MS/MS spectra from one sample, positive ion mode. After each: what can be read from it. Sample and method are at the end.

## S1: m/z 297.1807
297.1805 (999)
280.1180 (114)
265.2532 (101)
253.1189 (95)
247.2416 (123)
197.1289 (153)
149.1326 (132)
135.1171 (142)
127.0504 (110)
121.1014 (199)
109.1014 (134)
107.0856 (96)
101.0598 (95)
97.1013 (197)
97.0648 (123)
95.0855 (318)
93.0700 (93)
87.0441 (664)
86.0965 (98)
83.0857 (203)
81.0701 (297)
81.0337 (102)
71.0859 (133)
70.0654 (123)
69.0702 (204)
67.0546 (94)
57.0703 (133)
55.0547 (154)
Tentative composition C15H25N2O4+. (p = 0.62). RT = 1.4 min.
Fragment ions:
- 55.0547 = C4H7+
- 57.0703 = C4H9+
- 67.0546 = C5H7+
- 69.0702 = C5H9+
- 70.0654 = C4H8N+
- 71.0859 = C5H11+
- 81.0337 = C5H5O+
- 81.0701 = C6H9+
- 83.0857 = C6H11+
- 86.0965 = C5H12N+
- 87.0441 = C4H7O2+
- 93.0700 = C7H9+
- 95.0855 = C7H11+
- 97.0648 = C6H9O+
- 97.1013 = C7H13+
- 101.0598 = C5H9O2+ loss of C10H16N2O2
- 107.0856 = C8H11+ loss of C7H14N2O4
- 109.1014 = C8H13+ loss of C7H12N2O4
- 121.1014 = C9H13+ loss of C6H12N2O4
- 127.0504 = C5H7N2O2+ loss of C10H18O2
- 135.1171 = C10H15+ loss of C5H10N2O4
- 149.1326 = C11H17+ loss of C4H8N2O4
- 197.1289 = C10H17N2O2+ loss of C5H8O2
- 253.1189 = C12H17N2O4+ loss of C3H8
- 297.1805 = precursor

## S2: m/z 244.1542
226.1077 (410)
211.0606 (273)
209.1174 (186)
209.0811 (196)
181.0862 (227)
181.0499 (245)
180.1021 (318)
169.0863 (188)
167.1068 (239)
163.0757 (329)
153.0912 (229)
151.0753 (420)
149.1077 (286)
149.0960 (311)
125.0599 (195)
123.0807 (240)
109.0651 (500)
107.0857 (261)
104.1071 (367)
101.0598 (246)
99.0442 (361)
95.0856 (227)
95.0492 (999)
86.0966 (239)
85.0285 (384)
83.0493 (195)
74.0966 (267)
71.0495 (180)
Composition C12H22NO4+; not identified further. (p = 0.91). RT = 1.5 min.
Fragment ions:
- 71.0495 = C4H7O+ loss of C8H15NO3
- 83.0493 = C5H7O+ loss of C7H15NO3
- 85.0285 = C4H5O2+ loss of C8H17NO2
- 95.0492 = C6H7O+ loss of C6H15NO3
- 95.0856 = C7H11+ loss of C5H11NO4
- 99.0442 = C5H7O2+ loss of C7H15NO2
- 101.0598 = C5H9O2+ loss of C7H13NO2
- 107.0857 = C8H11+ loss of C4H11NO4
- 109.0651 = C7H9O+ loss of C5H13NO3
- 123.0807 = C8H11O+ loss of C4H11NO3
- 125.0599 = C7H9O2+ loss of C5H13NO2
- 149.0960 = C10H13O+ loss of C2H9NO3
- 151.0753 = C9H11O2+ loss of C3H11NO2
- 153.0912 = C9H13O2+ loss of C3H9NO2
- 163.0757 = C10H11O2+ loss of C2H11NO2
- 167.1068 = C10H15O2+ loss of C2H7NO2
- 169.0863 = C9H13O3+ loss of C3H9NO
- 180.1021 = C10H14NO2+ loss of C2H8O2
- 181.0862 = C10H13O3+ loss of C2H9NO
- 209.1174 = C12H17O3+ loss of H2O + NH3

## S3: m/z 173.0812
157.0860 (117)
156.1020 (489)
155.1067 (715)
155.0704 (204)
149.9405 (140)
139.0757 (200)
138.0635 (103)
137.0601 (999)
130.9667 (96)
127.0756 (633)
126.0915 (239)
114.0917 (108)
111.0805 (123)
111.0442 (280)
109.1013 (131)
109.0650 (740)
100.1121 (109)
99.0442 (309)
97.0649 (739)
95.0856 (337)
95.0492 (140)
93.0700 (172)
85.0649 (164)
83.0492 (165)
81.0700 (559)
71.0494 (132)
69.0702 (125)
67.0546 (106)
Composition C8H13O4+; not identified further. (p = 1.00). RT = 1.6 min.
Fragment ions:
- 67.0546 = C5H7+ loss of C3H6O4
- 69.0702 = C5H9+ loss of C3H4O4
- 71.0494 = C4H7O+ loss of C4H6O3
- 81.0700 = C6H9+ loss of C2H4O4
- 83.0492 = C5H7O+ loss of C3H6O3
- 85.0649 = C5H9O+ loss of C3H4O3
- 93.0700 = C7H9+ loss of CH4O4
- 95.0492 = C6H7O+ loss of C2H6O3
- 95.0856 = C7H11+ loss of CH2O4
- 97.0649 = C6H9O+ loss of C2H4O3
- 99.0442 = C5H7O2+ loss of C3H6O2
- 109.0650 = C7H9O+ loss of CH2O2 + H2O
- 111.0442 = C6H7O2+ loss of C2H6O2
- 111.0805 = C7H11O+ loss of CH2O3
- 127.0756 = C7H11O2+ loss of CH2O2
- 137.0601 = C8H9O2+ loss of 2 H2O
- 155.0704 = C8H11O3+ loss of H2O

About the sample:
Species: Homo sapiens
Mass spectrometer: Q Exactive
Study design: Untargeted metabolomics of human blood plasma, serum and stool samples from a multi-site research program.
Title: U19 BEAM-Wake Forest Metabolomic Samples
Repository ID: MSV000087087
